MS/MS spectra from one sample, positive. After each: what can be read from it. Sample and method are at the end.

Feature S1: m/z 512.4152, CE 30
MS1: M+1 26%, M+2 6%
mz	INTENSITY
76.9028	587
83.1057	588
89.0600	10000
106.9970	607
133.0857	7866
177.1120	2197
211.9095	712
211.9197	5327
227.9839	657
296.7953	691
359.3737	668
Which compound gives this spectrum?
Ion C26H58NO8+, likely [M+NH4]+ of C26H54O8; structure open. Confidence 0.90. RT 4.4 min.
Peaks: 177.1120 C8H17O4+; 133.0857 C6H13O3+; 106.9970 C2H3O5+; 89.0600 C4H9O2+
Structure candidates for C26H54O8 [M+NH4]+, most likely first: Dodecylheptaglycol, CCCCCCCCCCCCOCCOCCOCCOCCOCCOCCOCCO: 0.30; CCCCCCCCCCC(C)OCCOCCOCCOCCOCCOCCOCCO (in silico): 0.05; something else: 0.65

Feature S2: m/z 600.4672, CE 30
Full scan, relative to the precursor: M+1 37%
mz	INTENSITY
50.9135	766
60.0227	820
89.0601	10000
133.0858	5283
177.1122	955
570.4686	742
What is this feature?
[M+NH4]+ of C30H62O10: Polidocanol, CCCCCCCCCCCCOCCOCCOCCOCCOCCOCCOCCOCCOCCO, or an isomer much like it. Confidence 0.96. RT 4.4 min.
Peaks: 177.1122 C8H17O4+; 133.0858 C6H13O3+; 89.0601 C4H9O2+
Structure candidates for C30H62O10 [M+NH4]+, most likely first: Polidocanol, CCCCCCCCCCCCOCCOCCOCCOCCOCCOCCOCCOCCOCCO: 0.43; something else: 0.57

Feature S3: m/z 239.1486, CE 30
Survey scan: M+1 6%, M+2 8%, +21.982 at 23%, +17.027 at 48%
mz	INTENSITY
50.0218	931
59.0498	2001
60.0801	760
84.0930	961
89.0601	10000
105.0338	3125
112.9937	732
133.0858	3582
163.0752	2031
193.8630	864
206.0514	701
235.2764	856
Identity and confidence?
Ion C10H23O6+, likely [M+H]+ of C10H22O6; structure open. Confidence 0.97. RT 4.4 min.
Peaks: 133.0858 C6H13O3+; 105.0338 C7H5O+; 89.0601 C4H9O2+; 59.0498 C3H7O+
Structure candidates for C10H22O6 [M+H]+, most likely first: pentaethylene glycol, OCCOCCOCCOCCOCCO: 0.30; something else: 0.70

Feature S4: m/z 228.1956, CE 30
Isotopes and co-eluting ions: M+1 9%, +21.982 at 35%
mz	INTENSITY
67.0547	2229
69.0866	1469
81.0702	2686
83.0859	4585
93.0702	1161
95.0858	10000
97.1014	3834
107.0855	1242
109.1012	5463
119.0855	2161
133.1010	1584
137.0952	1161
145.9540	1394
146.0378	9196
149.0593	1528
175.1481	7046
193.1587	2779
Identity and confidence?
Ion formula C13H26NO2+; adduct and structure open. Confidence 1.00. RT 4.5 min.
Peaks: 193.1587 C13H21O+ (H2O + NH3 lost); 175.1481 C13H19+ (2 H2O + NH3 lost); 133.1010 C10H13+ (C3H13NO2 lost); 119.0855 C9H11+; 109.1012 C8H13+; 107.0855 C8H11+; 97.1014 C7H13+; 95.0858 C7H11+; 93.0702 C7H9+; 83.0859 C6H11+; 81.0702 C6H9+; 67.0547 C5H7+

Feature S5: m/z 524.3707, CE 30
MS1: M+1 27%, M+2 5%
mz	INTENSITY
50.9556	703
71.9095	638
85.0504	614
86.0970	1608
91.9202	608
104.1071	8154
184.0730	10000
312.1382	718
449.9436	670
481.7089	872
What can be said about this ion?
Fragments are those of a lysophosphatidylcholine. Mass fits LPC 18:0, C26H54NO7P, as [M+H]+. RT 4.5 min.
Peaks: 184.0730 C5H15NO4P+; 104.1071 C5H14NO+; 86.0970 C5H12N+

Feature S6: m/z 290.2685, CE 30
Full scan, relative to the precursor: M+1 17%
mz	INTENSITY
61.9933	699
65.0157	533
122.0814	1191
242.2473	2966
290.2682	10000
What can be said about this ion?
Ion formula C16H36NO3+; adduct and structure open. Confidence 0.91. RT 4.5 min.
Peaks: 290.2682 C16H36NO3+ (precursor); 242.2473 C15H32NO+ (CH4O2 lost); 122.0814 C4H12NO3+

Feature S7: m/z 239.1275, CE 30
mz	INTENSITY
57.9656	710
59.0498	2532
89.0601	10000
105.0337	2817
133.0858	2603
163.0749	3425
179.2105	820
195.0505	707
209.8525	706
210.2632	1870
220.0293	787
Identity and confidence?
Ion C13H19O4+, likely [M+H]+ of C13H18O4; structure open. Confidence 0.92. RT 4.5 min.
Peaks: 163.0749 C10H11O2+ (C3H8O2 lost); 133.0858 C6H13O3+; 105.0337 C7H5O+; 89.0601 C4H9O2+; 59.0498 C3H7O+

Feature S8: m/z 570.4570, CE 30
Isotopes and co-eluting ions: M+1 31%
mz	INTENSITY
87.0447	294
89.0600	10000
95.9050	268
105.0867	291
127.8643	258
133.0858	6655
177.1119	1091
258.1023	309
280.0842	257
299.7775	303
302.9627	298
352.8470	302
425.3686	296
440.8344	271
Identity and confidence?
Ion C29H64NO9+, likely [M+NH4]+ of C29H60O9; structure open. Likely class: Organooxygen compounds. Confidence 0.93. RT 4.5 min.
Peaks: 177.1119 C8H17O4+; 133.0858 C6H13O3+; 89.0600 C4H9O2+
Structure candidates for C29H60O9 [M+NH4]+, most likely first: CCCCCCCCCCCC(C)OCCOCCOCCOCCOCCOCCOCCOCCO: 0.26; CCCCCCCCCCCCCOCCOCCOCCOCCOCCOCCOCCOCCO: 0.14; CCCCCCCCCCC(CC)OCCOCCOCCOCCOCCOCCOCCOCCO (in silico): 0.04; CCCCCCC(CCCCCC)OCCOCCOCCOCCOCCOCCOCCOCCO (in silico): 0.03; something else: 0.53

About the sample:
MS platform: Thermo Q Exactive HF-X Orbitrap
Preparation in this study: Plasma fractionated by FPLC (Superose 6); lipids extracted with MTBE/methanol/water with SPLASH internal standard; reversed-phase C30 LC-MS, Q Exactive HF-X, polarity switching, 200-1400 m/z.
Run type: pooled QC
Method: reversed phase C30, polarity switching
Sample: material: Blood (plasma); sample source: Plasma VLDL Fraction; sec fraction: QC Pool
Dataset: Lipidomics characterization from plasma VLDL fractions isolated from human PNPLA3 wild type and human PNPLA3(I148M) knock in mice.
